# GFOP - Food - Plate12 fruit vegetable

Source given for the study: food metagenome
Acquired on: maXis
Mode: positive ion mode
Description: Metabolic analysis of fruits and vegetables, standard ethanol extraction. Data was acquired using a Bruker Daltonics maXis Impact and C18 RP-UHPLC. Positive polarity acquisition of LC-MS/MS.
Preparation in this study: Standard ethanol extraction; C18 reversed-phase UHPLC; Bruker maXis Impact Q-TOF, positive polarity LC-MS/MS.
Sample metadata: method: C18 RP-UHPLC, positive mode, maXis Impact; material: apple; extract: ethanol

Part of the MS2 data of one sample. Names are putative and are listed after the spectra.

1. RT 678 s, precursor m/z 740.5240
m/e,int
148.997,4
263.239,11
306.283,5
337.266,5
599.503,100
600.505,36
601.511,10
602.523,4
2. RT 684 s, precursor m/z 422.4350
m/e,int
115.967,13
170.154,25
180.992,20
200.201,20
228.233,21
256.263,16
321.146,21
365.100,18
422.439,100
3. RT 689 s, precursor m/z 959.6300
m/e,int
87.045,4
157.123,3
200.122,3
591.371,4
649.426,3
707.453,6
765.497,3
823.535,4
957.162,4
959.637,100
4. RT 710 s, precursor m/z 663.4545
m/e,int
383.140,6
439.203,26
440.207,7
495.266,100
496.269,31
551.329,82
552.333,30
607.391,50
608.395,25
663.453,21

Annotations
1 (740.5240): phosphatidylethanolamine; PE 36:4; C41H74NO8P; [M+H]+.
Peak assignments: m/z 599.503 C39H67O4+
2 (422.4350): No annotation.
3 (959.6300): No annotation.
4 (663.4545): [M+H]+, C42H63O4P, CC(C)(C)c1ccc(OP(=O)(Oc2ccc(C(C)(C)C)cc2C(C)(C)C)Oc2ccc(C(C)(C)C)cc2C(C)(C)C)c(C(C)(C)C)c1, Tris(2,4-di-tert-butylphenyl)phosphate [level 2]. Class: Organic phosphoric acids and derivatives.
Peak assignments: m/z 383.140 C22H24O4P+ | m/z 439.203 C26H32O4P+ | m/z 495.266 C30H40O4P+ | m/z 551.329 C34H48O4P+ | m/z 607.391 C38H56O4P+ (C4H8 lost) | m/z 663.453 C42H64O4P+ precursor
